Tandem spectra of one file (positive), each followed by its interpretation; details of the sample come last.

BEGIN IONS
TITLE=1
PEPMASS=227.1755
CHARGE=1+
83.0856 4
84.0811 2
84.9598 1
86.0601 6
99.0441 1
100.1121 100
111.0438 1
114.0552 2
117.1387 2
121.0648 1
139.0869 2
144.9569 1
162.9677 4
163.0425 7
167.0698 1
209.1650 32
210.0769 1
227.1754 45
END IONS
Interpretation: Ion formula C12H23N2O2+; adduct and structure open. Confidence 1.00. Retention 0.9 min.
Peak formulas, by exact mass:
m/z 227.1754 precursor
m/z 209.1650 C12H21N2O+ loss of H2O
m/z 100.1121 C6H14N+
m/z 86.0601 C4H8NO+

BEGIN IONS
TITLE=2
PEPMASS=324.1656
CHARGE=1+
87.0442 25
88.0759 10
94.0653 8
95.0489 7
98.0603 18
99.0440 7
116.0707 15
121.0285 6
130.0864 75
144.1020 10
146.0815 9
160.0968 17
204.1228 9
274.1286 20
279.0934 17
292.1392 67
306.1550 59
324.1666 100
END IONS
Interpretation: Ion formula C13H26NO8+; adduct and structure open. Confidence 1.00. Retention 0.9 min.
Peak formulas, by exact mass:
m/z 324.1666 precursor
m/z 306.1550 C13H24NO7+ loss of H2O
m/z 292.1392 C12H22NO7+ loss of CH4O
m/z 274.1286 C12H20NO6+ loss of CH6O2
m/z 204.1228 C9H18NO4+
m/z 160.0968 C7H14NO3+
m/z 146.0815 C6H12NO3+
m/z 144.1020 C7H14NO2+
m/z 130.0864 C6H12NO2+
m/z 121.0285 C7H5O2+
m/z 116.0707 C5H10NO2+
m/z 99.0440 C5H7O2+
m/z 98.0603 C5H8NO+
m/z 95.0489 C6H7O+
m/z 94.0653 C6H8N+
m/z 88.0759 C4H10NO+
m/z 87.0442 C4H7O2+

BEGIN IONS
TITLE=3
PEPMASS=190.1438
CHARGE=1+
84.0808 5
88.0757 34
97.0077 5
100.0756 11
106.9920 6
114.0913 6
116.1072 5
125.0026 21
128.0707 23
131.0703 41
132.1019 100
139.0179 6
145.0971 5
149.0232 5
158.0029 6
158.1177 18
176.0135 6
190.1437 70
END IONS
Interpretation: Likely formula C9H19NO3 ([M+H]+, ion C9H20NO3+). Confidence 0.91. Retention 0.7 min.
Possible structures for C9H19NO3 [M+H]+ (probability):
CC(=O)CC(C)NCCOCCO (in silico) (4%)
4-(dimethylamino)-6-methoxy-2-methyloxan-3-ol, COC1CC(N(C)C)C(O)C(C)O1 (3%)
CC(C)CC(NC(C)CO)C(=O)O (3%)
something else (90%)
Peak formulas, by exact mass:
m/z 190.1437 precursor
m/z 158.1177 C8H16NO2+ loss of CH4O
m/z 132.1019 C6H14NO2+ loss of C3H6O
m/z 131.0703 C6H11O3+ loss of C3H9N
m/z 128.0707 C6H10NO2+ loss of C3H10O
m/z 116.1072 C6H14NO+ loss of C3H6O2
m/z 114.0913 C6H12NO+ loss of C3H8O2
m/z 100.0756 C5H10NO+ loss of C4H10O2
m/z 88.0757 C4H10NO+
m/z 84.0808 C5H10N+

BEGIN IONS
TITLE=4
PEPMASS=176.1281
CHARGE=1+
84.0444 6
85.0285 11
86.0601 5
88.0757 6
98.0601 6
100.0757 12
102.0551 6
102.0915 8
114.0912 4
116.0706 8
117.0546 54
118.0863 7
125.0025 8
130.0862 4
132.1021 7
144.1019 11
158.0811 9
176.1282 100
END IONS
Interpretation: Ion formula C8H18NO3+; adduct and structure open. Confidence 0.97. Retention 0.7 min.
Peak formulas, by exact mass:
m/z 176.1282 precursor
m/z 144.1019 C7H14NO2+ loss of CH4O
m/z 132.1021 C6H14NO2+ loss of C2H4O
m/z 130.0862 C6H12NO2+ loss of C2H6O
m/z 118.0863 C5H12NO2+ loss of C3H6O
m/z 117.0546 C5H9O3+ loss of C3H9N
m/z 116.0706 C5H10NO2+ loss of C3H8O
m/z 114.0912 C6H12NO+ loss of C2H6O2
m/z 102.0915 C5H12NO+ loss of C3H6O2
m/z 102.0551 C4H8NO2+ loss of C4H10O
m/z 100.0757 C5H10NO+ loss of C3H8O2
m/z 98.0601 C5H8NO+ loss of C3H10O2
m/z 88.0757 C4H10NO+ loss of C4H8O2
m/z 86.0601 C4H8NO+ loss of C4H10O2
m/z 85.0285 C4H5O2+ loss of C4H13NO
m/z 84.0444 C4H6NO+ loss of C4H12O2

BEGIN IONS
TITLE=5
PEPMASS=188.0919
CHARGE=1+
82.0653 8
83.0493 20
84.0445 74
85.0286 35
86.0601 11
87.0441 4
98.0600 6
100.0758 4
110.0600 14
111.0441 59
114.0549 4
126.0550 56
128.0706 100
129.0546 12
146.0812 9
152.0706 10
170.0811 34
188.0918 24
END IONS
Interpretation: Ion formula C8H14NO4+; adduct and structure open. May be an in-source fragment. Confidence 1.00. Retention 1.0 min.
Peak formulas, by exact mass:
m/z 188.0918 precursor
m/z 170.0811 C8H12NO3+ loss of H2O
m/z 152.0706 C8H10NO2+ loss of 2 H2O
m/z 146.0812 C6H12NO3+ loss of C2H2O
m/z 129.0546 C6H9O3+ loss of C2H5NO
m/z 128.0706 C6H10NO2+ loss of C2H4O2
m/z 126.0550 C6H8NO2+ loss of C2H6O2
m/z 114.0549 C5H8NO2+ loss of C3H6O2
m/z 111.0441 C6H7O2+ loss of C2H7NO2
m/z 110.0600 C6H8NO+ loss of C2H6O3
m/z 98.0600 C5H8NO+ loss of C3H6O3
m/z 87.0441 C4H7O2+
m/z 86.0601 C4H8NO+
m/z 85.0286 C4H5O2+
m/z 84.0445 C4H6NO+
m/z 83.0493 C5H7O+
m/z 82.0653 C5H8N+

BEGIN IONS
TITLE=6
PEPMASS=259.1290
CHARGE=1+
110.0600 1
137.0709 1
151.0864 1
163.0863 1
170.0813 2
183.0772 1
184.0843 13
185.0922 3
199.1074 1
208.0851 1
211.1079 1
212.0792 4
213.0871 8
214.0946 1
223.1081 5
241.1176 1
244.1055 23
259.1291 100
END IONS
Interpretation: Likely formula C11H18N2O5 ([M+H]+, ion C11H19N2O5+). Confidence 1.00. Retention 0.9 min.
Possible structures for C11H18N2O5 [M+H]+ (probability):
aplysiapalythine C, CN=C1CC(O)(CO)CC(NCC(=O)O)=C1OC (29%)
COC1=C(NC=C(O)CO)CC(O)(CO)CC1=N (in silico) (6%)
something else (65%)
Peak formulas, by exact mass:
m/z 259.1291 precursor
m/z 244.1055 C10H16N2O5+•
m/z 241.1176 C11H17N2O4+ loss of H2O
m/z 223.1081 C11H15N2O3+ loss of 2 H2O
m/z 213.0871 C9H13N2O4+ loss of C2H6O
m/z 212.0792 C9H12N2O4+•
m/z 211.1079 C10H15N2O3+ loss of CH4O2
m/z 199.1074 C9H15N2O3+ loss of C2H4O2
m/z 185.0922 C8H13N2O3+ loss of C3H6O2
m/z 184.0843 C8H12N2O3+•
m/z 170.0813 C8H12NO3+ loss of C3H7NO2
m/z 163.0863 C9H11N2O+ loss of C2H8O4
m/z 151.0864 C8H11N2O+

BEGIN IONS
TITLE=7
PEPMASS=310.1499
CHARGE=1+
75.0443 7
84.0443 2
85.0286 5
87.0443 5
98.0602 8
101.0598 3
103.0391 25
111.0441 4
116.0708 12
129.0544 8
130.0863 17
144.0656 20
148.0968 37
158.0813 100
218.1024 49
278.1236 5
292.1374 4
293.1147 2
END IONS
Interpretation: Ion formula C12H24NO8+; adduct and structure open. Confidence 0.97. Retention 1.0 min.
Peak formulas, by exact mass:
m/z 278.1236 C11H20NO7+ loss of CH4O
m/z 218.1024 C9H16NO5+ loss of C3H8O3
m/z 158.0813 C7H12NO3+
m/z 148.0968 C6H14NO3+
m/z 144.0656 C6H10NO3+
m/z 130.0863 C6H12NO2+
m/z 129.0544 C6H9O3+
m/z 116.0708 C5H10NO2+
m/z 111.0441 C6H7O2+
m/z 103.0391 C4H7O3+
m/z 98.0602 C5H8NO+
m/z 87.0443 C4H7O2+
m/z 85.0286 C4H5O2+
m/z 75.0443 C3H7O2+

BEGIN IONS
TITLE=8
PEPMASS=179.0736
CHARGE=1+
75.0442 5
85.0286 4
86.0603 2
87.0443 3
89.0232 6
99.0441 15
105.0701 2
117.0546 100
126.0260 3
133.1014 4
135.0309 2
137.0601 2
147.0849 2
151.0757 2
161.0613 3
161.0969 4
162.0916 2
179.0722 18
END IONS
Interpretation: (4-carboxy-3-hydroxybutyl)-dimethylsulfanium, C[S+](C)CCC(O)CC(=O)O or a close isomer (C7H15O3S, [M]+). Confidence 0.93. Retention 0.7 min.
Peak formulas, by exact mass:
m/z 179.0722 precursor
m/z 117.0546 C5H9O3+ loss of C2H6S
m/z 99.0441 C5H7O2+ loss of C2H8OS
m/z 89.0232 C3H5O3+ loss of C4H10S
m/z 85.0286 C4H5O2+ loss of C3H10OS
m/z 75.0442 C3H7O2+

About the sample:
Source given for the study: environmental samples
Mass spectrometer: Q Exactive
Sample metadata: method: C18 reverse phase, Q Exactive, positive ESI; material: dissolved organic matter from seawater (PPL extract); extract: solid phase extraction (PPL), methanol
Study: Lab ETNP 2017 and 2018
Accession: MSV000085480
